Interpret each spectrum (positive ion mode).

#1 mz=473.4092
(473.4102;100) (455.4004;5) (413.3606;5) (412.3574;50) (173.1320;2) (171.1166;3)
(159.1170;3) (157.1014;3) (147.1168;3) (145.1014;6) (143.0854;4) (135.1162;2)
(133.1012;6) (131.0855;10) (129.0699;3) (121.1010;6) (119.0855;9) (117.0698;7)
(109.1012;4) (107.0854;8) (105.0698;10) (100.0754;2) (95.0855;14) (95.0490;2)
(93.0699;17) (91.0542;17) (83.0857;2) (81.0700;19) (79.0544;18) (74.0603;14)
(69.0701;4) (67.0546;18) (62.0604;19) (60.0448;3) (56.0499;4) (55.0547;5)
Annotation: Ion C30H53N2O2+, likely [M+H]+ of C30H52N2O2; structure open. (p = 0.82). Elutes at 192 s.
Peak assignments: 473.4102 C30H53N2O2+ (precursor); 455.4004 C30H51N2O+; 412.3574 C28H46NO+; 173.1320 C13H17+; 171.1166 C13H15+; 159.1170 C12H15+; 157.1014 C12H13+; 147.1168 C11H15+; 145.1014 C11H13+; 143.0854 C11H11+; 135.1162 C10H15+; 133.1012 C10H13+; 131.0855 C10H11+; 129.0699 C10H9+; 121.1010 C9H13+; 119.0855 C9H11+; 117.0698 C9H9+; 109.1012 C8H13+; 107.0854 C8H11+; 105.0698 C8H9+; 100.0754 C5H10NO+; 95.0855 C7H11+; 93.0699 C7H9+; 91.0542 C7H7+; 83.0857 C6H11+; 81.0700 C6H9+; 79.0544 C6H7+; 74.0603 C3H8NO+; 69.0701 C5H9+; 67.0546 C5H7+; 62.0604 C2H8NO+; 60.0448 C2H6NO+; 56.0499 C3H6N+; 55.0547 C4H7+

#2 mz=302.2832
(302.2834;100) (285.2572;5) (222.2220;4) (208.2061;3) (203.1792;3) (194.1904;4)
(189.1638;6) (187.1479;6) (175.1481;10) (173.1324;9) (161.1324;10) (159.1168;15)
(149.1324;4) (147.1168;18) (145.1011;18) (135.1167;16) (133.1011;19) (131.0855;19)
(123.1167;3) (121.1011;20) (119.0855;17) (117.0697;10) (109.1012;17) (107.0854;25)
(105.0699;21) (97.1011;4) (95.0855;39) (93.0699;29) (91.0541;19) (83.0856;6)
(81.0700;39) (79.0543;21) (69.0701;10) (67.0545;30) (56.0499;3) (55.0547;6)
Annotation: The ion is C21H36N+. (p = 0.99). Elutes at 192 s.
Peak assignments: 302.2834 C21H36N+ (precursor); 285.2572 C21H33+; 222.2220 C15H28N+; 208.2061 C14H26N+; 203.1792 C15H23+; 194.1904 C13H24N+; 189.1638 C14H21+; 187.1479 C14H19+; 175.1481 C13H19+; 173.1324 C13H17+; 161.1324 C12H17+; 159.1168 C12H15+; 149.1324 C11H17+; 147.1168 C11H15+; 145.1011 C11H13+; 135.1167 C10H15+; 133.1011 C10H13+; 131.0855 C10H11+; 123.1167 C9H15+; 121.1011 C9H13+; 119.0855 C9H11+; 117.0697 C9H9+; 109.1012 C8H13+; 107.0854 C8H11+; 105.0699 C8H9+; 97.1011 C7H13+; 95.0855 C7H11+; 93.0699 C7H9+; 91.0541 C7H7+; 83.0856 C6H11+; 81.0700 C6H9+; 79.0543 C6H7+; 69.0701 C5H9+; 67.0545 C5H7+; 56.0499 C3H6N+; 55.0547 C4H7+

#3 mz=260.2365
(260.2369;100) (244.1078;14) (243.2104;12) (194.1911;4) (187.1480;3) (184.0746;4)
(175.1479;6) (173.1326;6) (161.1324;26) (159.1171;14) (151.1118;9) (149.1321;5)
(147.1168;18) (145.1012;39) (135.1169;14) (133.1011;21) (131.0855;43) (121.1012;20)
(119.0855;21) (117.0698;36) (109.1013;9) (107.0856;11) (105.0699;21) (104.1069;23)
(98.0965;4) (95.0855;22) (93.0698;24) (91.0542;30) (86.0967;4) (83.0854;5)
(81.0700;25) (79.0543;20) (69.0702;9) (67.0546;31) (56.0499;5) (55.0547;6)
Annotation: The ion is C18H30N+. (p = 0.99). Elutes at 193 s.
Peak assignments: 260.2369 C18H30N+ (precursor); 243.2104 C18H27+; 194.1911 C13H24N+; 187.1480 C14H19+; 175.1479 C13H19+; 173.1326 C13H17+; 161.1324 C12H17+; 159.1171 C12H15+; 149.1321 C11H17+; 147.1168 C11H15+; 145.1012 C11H13+; 135.1169 C10H15+; 133.1011 C10H13+; 131.0855 C10H11+; 121.1012 C9H13+; 119.0855 C9H11+; 117.0698 C9H9+; 109.1013 C8H13+; 107.0856 C8H11+; 105.0699 C8H9+; 98.0965 C6H12N+; 95.0855 C7H11+; 93.0698 C7H9+; 91.0542 C7H7+; 86.0967 C5H12N+; 83.0854 C6H11+; 81.0700 C6H9+; 79.0543 C6H7+; 69.0702 C5H9+; 67.0546 C5H7+; 56.0499 C3H6N+; 55.0547 C4H7+

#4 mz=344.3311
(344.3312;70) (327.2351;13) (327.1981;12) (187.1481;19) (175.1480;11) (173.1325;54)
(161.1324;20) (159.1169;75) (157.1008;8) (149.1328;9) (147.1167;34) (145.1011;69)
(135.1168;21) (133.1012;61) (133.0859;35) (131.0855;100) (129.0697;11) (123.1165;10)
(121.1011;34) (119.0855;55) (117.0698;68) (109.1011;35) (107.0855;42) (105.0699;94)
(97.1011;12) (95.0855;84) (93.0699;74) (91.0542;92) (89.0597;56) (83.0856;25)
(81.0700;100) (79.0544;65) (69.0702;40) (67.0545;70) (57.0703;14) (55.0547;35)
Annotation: The ion is C24H42N+. (p = 0.98). Elutes at 195 s.
Peak assignments: 344.3312 C24H42N+ (precursor); 187.1481 C14H19+; 175.1480 C13H19+; 173.1325 C13H17+; 161.1324 C12H17+; 159.1169 C12H15+; 157.1008 C12H13+; 149.1328 C11H17+; 147.1167 C11H15+; 145.1011 C11H13+; 135.1168 C10H15+; 133.1012 C10H13+; 131.0855 C10H11+; 129.0697 C10H9+; 123.1165 C9H15+; 121.1011 C9H13+; 119.0855 C9H11+; 117.0698 C9H9+; 109.1011 C8H13+; 107.0855 C8H11+; 105.0699 C8H9+; 97.1011 C7H13+; 95.0855 C7H11+; 93.0699 C7H9+; 91.0542 C7H7+; 83.0856 C6H11+; 81.0700 C6H9+; 79.0544 C6H7+; 69.0702 C5H9+; 67.0545 C5H7+; 57.0703 C4H9+; 55.0547 C4H7+

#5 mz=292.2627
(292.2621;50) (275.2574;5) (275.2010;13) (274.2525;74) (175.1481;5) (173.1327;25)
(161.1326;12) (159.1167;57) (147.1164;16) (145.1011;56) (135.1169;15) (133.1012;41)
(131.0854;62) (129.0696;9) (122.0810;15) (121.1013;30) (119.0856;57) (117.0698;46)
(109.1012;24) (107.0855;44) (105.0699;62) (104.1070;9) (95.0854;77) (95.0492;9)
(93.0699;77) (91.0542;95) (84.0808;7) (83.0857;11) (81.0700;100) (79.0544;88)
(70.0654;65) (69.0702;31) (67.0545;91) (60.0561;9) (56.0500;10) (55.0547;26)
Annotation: The ion is C19H34NO+. (p = 1.00). Elutes at 196 s.
Peak assignments: 292.2621 C19H34NO+ (precursor); 274.2525 C19H32N+; 175.1481 C13H19+; 161.1326 C12H17+; 159.1167 C12H15+; 147.1164 C11H15+; 145.1011 C11H13+; 135.1169 C10H15+; 133.1012 C10H13+; 131.0854 C10H11+; 129.0696 C10H9+; 121.1013 C9H13+; 119.0856 C9H11+; 117.0698 C9H9+; 109.1012 C8H13+; 107.0855 C8H11+; 105.0699 C8H9+; 104.1070 C5H14NO+; 95.0854 C7H11+; 95.0492 C6H7O+; 93.0699 C7H9+; 91.0542 C7H7+; 84.0808 C5H10N+; 83.0857 C6H11+; 81.0700 C6H9+; 79.0544 C6H7+; 70.0654 C4H8N+; 69.0702 C5H9+; 67.0545 C5H7+; 56.0500 C3H6N+; 55.0547 C4H7+

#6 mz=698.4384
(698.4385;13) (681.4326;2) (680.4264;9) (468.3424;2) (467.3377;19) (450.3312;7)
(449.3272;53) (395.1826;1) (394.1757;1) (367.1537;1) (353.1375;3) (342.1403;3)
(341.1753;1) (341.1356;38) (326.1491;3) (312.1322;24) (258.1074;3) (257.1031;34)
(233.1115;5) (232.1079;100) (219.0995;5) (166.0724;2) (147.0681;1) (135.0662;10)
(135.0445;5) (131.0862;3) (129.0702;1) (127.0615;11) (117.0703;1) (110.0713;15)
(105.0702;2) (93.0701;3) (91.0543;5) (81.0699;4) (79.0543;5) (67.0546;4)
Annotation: Unassigned. Elutes at 196 s.

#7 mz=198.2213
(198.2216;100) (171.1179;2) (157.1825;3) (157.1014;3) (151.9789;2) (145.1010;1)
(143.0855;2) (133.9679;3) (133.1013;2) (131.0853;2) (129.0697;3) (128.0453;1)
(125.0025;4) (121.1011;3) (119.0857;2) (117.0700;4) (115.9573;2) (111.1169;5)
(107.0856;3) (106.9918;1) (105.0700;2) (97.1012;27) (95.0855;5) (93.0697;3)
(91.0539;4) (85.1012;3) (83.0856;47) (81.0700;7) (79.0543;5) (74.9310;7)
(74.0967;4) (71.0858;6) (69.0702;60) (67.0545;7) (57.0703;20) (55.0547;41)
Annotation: The ion is C13H28N+. (p = 1.00). Elutes at 202 s.
Peak assignments: 198.2216 C13H28N+ (precursor); 111.1169 C8H15+; 97.1012 C7H13+; 95.0855 C7H11+; 85.1012 C6H13+; 83.0856 C6H11+; 81.0700 C6H9+; 74.0967 C4H12N+; 71.0858 C5H11+; 69.0702 C5H9+; 67.0545 C5H7+; 57.0703 C4H9+; 55.0547 C4H7+

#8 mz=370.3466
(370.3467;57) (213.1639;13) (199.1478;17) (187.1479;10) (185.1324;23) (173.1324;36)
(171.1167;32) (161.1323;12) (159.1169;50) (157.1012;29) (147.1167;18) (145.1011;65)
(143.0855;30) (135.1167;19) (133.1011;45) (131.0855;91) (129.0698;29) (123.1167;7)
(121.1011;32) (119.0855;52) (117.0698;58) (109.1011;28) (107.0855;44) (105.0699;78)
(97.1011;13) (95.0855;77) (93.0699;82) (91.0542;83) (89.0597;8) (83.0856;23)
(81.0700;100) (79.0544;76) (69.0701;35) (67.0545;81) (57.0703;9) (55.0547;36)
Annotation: The ion is C26H44N+. Another ion of the same compound would help confirm this. (p = 0.90). Elutes at 202 s.
Peak assignments: 370.3467 C26H44N+ (precursor); 213.1639 C16H21+; 199.1478 C15H19+; 187.1479 C14H19+; 185.1324 C14H17+; 173.1324 C13H17+; 171.1167 C13H15+; 161.1323 C12H17+; 159.1169 C12H15+; 157.1012 C12H13+; 147.1167 C11H15+; 145.1011 C11H13+; 143.0855 C11H11+; 135.1167 C10H15+; 133.1011 C10H13+; 131.0855 C10H11+; 129.0698 C10H9+; 123.1167 C9H15+; 121.1011 C9H13+; 119.0855 C9H11+; 117.0698 C9H9+; 109.1011 C8H13+; 107.0855 C8H11+; 105.0699 C8H9+; 97.1011 C7H13+; 95.0855 C7H11+; 93.0699 C7H9+; 91.0542 C7H7+; 83.0856 C6H11+; 81.0700 C6H9+; 79.0544 C6H7+; 69.0701 C5H9+; 67.0545 C5H7+; 57.0703 C4H9+; 55.0547 C4H7+

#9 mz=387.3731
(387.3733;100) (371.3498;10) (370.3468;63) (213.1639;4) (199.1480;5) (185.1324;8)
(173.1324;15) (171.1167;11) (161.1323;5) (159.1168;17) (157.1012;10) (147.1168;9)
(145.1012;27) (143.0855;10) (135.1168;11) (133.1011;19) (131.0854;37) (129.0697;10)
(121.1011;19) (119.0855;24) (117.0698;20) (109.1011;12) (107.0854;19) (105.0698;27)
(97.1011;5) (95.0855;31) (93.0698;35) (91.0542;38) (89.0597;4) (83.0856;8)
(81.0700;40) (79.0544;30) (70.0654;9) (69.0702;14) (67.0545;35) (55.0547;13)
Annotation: Ion C26H47N2+, likely [M+H]+ of C26H46N2; structure open. (p = 0.94). Elutes at 202 s.
Candidates for C26H46N2 [M+H]+, with the chance of each: NCCCCC=CCC=CCC=CCC=CCC=CCCCCCCCCN (in silico), p=0.13; not listed, p=0.87
Peak assignments: 387.3733 C26H47N2+ (precursor); 370.3468 C26H44N+; 199.1480 C15H19+; 185.1324 C14H17+; 173.1324 C13H17+; 171.1167 C13H15+; 161.1323 C12H17+; 159.1168 C12H15+; 157.1012 C12H13+; 147.1168 C11H15+; 145.1012 C11H13+; 143.0855 C11H11+; 135.1168 C10H15+; 133.1011 C10H13+; 131.0854 C10H11+; 129.0697 C10H9+; 121.1011 C9H13+; 119.0855 C9H11+; 117.0698 C9H9+; 109.1011 C8H13+; 107.0854 C8H11+; 105.0698 C8H9+; 97.1011 C7H13+; 95.0855 C7H11+; 93.0698 C7H9+; 91.0542 C7H7+; 83.0856 C6H11+; 81.0700 C6H9+; 79.0544 C6H7+; 70.0654 C4H8N+; 69.0702 C5H9+; 67.0545 C5H7+; 55.0547 C4H7+

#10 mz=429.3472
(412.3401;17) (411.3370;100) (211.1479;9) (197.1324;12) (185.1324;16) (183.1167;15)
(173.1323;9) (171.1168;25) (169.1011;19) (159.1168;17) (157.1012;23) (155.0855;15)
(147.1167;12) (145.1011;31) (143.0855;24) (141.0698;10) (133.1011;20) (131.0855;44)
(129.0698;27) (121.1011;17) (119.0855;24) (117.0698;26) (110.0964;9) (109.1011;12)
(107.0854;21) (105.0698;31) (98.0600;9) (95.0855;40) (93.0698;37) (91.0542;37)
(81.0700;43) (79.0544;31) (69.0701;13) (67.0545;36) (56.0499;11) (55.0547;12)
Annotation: Formula only (level 4): C27H44N2O2, [M+H]+. Elutes at 203 s.
Peak assignments: 411.3370 C27H43N2O+; 211.1479 C16H19+; 197.1324 C15H17+; 185.1324 C14H17+; 183.1167 C14H15+; 173.1323 C13H17+; 171.1168 C13H15+; 169.1011 C13H13+; 159.1168 C12H15+; 157.1012 C12H13+; 155.0855 C12H11+; 147.1167 C11H15+; 145.1011 C11H13+; 143.0855 C11H11+; 141.0698 C11H9+; 133.1011 C10H13+; 131.0855 C10H11+; 129.0698 C10H9+; 121.1011 C9H13+; 119.0855 C9H11+; 117.0698 C9H9+; 110.0964 C7H12N+; 109.1011 C8H13+; 107.0854 C8H11+; 105.0698 C8H9+; 98.0600 C5H8NO+; 95.0855 C7H11+; 93.0698 C7H9+; 91.0542 C7H7+; 81.0700 C6H9+; 79.0544 C6H7+; 69.0701 C5H9+; 67.0545 C5H7+; 56.0499 C3H6N+; 55.0547 C4H7+

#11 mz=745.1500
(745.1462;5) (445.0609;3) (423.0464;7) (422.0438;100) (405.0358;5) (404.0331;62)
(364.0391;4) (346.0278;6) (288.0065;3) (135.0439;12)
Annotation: Unknown. Elutes at 205 s.

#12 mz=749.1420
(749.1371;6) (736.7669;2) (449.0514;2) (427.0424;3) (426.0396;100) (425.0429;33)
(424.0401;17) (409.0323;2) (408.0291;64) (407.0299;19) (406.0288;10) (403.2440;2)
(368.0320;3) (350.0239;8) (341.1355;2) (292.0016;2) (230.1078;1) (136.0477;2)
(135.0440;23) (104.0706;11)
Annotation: No annotation. Elutes at 205 s.

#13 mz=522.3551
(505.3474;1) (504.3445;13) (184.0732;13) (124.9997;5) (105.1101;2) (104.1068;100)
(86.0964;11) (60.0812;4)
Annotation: Lipid LPC 18:1 (C26H52NO7P, [M+H]+), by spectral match. Compound class: lysophosphatidylcholine. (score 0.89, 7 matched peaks). Elutes at 209 s.
Peak assignments: 504.3445 C26H51NO6P+; 184.0732 C5H15NO4P+; 124.9997 C2H6O4P+; 104.1068 C5H14NO+; 86.0964 C5H12N+; 60.0812 C3H10N+

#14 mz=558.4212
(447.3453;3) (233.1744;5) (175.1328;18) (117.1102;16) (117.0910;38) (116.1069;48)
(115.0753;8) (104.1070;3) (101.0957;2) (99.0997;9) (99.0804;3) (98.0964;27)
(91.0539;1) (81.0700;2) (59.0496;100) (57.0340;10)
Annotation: The ion is C27H60NO10+. Likely class: Organooxygen compounds. (p = 1.00). Elutes at 209 s.
Peak assignments: 233.1744 C12H25O4+; 175.1328 C9H19O3+; 117.0910 C6H13O2+; 115.0753 C6H11O2+; 59.0496 C3H7O+; 57.0340 C3H5O+

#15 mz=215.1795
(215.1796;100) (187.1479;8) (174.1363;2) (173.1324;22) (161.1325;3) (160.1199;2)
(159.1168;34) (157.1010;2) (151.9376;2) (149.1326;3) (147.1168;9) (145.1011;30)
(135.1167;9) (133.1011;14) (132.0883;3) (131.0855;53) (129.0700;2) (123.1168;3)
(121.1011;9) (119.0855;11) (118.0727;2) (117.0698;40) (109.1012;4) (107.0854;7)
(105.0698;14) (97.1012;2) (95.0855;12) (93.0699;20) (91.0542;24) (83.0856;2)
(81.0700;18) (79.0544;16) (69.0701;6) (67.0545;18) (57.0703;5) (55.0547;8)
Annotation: The ion is C16H23+. (p = 1.00). Elutes at 212 s.
Peak assignments: 215.1796 C16H23+ (precursor); 187.1479 C14H19+; 173.1324 C13H17+; 161.1325 C12H17+; 159.1168 C12H15+; 149.1326 C11H17+; 147.1168 C11H15+; 145.1011 C11H13+; 135.1167 C10H15+; 133.1011 C10H13+; 131.0855 C10H11+; 123.1168 C9H15+; 121.1011 C9H13+; 119.0855 C9H11+; 117.0698 C9H9+; 109.1012 C8H13+; 107.0854 C8H11+; 105.0698 C8H9+; 95.0855 C7H11+; 93.0699 C7H9+; 91.0542 C7H7+; 83.0856 C6H11+; 81.0700 C6H9+; 79.0544 C6H7+; 69.0701 C5H9+; 67.0545 C5H7+; 57.0703 C4H9+; 55.0547 C4H7+

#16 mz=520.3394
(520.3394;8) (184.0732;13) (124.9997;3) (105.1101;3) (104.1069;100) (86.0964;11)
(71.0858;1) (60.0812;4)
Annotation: The ion is C26H51NO7P+. Likely class: Glycerophospholipids. (p = 1.00). Elutes at 212 s.
Peak assignments: 520.3394 C26H51NO7P+ (precursor); 184.0732 C5H15NO4P+; 104.1069 C5H14NO+; 86.0964 C5H12N+; 60.0812 C3H10N+

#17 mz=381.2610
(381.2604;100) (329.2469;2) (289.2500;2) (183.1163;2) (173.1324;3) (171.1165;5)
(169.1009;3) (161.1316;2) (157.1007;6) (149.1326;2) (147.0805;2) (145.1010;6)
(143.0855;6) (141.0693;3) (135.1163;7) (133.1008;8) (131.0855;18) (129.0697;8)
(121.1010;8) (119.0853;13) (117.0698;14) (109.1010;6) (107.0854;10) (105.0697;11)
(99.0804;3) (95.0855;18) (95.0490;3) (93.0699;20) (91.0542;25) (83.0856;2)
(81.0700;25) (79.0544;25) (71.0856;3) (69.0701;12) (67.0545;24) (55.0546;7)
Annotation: Level 3: C22H36O5 | [M+H]+ | 5-(4-acetyloxy-3-hydroxy-2,5,5,8a-tetramethyl-3,4,4a,6,7,8-hexahydronaphthalen-1-yl)-3-methylpentanoic acid or isomer | CC(=O)OC1C(O)C(C)=C(CCC(C)CC(=O)O)C2(C)CCCC(C)(C)C12. (Lipids and lipid-like molecules > Prenol lipids). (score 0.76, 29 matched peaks). Elutes at 215 s.
Peak assignments: 381.2604 C22H37O5+ (precursor); 171.1165 C13H15+; 161.1316 C12H17+; 157.1007 C12H13+; 147.0805 C10H11O+; 145.1010 C11H13+; 143.0855 C11H11+; 135.1163 C10H15+; 133.1008 C10H13+; 131.0855 C10H11+; 121.1010 C9H13+; 119.0853 C9H11+; 117.0698 C9H9+; 109.1010 C8H13+; 107.0854 C8H11+; 105.0697 C8H9+; 95.0855 C7H11+; 95.0490 C6H7O+; 93.0699 C7H9+; 91.0542 C7H7+; 83.0856 C6H11+; 81.0700 C6H9+; 79.0544 C6H7+; 69.0701 C5H9+; 67.0545 C5H7+; 55.0546 C4H7+

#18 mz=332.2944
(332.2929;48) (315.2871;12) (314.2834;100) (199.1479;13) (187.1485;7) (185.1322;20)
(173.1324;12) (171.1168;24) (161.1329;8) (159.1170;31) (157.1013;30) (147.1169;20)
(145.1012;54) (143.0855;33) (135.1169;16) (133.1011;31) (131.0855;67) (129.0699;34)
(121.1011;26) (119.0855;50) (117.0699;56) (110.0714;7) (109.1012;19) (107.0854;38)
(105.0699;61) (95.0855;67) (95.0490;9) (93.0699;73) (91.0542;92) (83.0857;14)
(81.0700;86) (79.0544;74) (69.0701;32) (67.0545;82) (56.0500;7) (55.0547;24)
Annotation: The ion is C22H38NO+. (p = 0.99). Elutes at 216 s.
Peak assignments: 332.2929 C22H38NO+ (precursor); 314.2834 C22H36N+; 187.1485 C14H19+; 173.1324 C13H17+; 171.1168 C13H15+; 161.1329 C12H17+; 159.1170 C12H15+; 157.1013 C12H13+; 147.1169 C11H15+; 145.1012 C11H13+; 143.0855 C11H11+; 135.1169 C10H15+; 133.1011 C10H13+; 131.0855 C10H11+; 129.0699 C10H9+; 121.1011 C9H13+; 119.0855 C9H11+; 117.0699 C9H9+; 109.1012 C8H13+; 107.0854 C8H11+; 105.0699 C8H9+; 95.0855 C7H11+; 95.0490 C6H7O+; 93.0699 C7H9+; 91.0542 C7H7+; 83.0857 C6H11+; 81.0700 C6H9+; 79.0544 C6H7+; 69.0701 C5H9+; 67.0545 C5H7+; 56.0500 C3H6N+; 55.0547 C4H7+

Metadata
Source given for the study: environmental samples
MS platform: Q Exactive
Study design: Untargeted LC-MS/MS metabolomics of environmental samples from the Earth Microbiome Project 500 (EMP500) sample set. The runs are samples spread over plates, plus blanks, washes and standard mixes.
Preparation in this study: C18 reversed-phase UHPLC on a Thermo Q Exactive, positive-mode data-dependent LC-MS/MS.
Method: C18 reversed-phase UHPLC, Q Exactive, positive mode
Dataset: EMP 500 Metabolomics
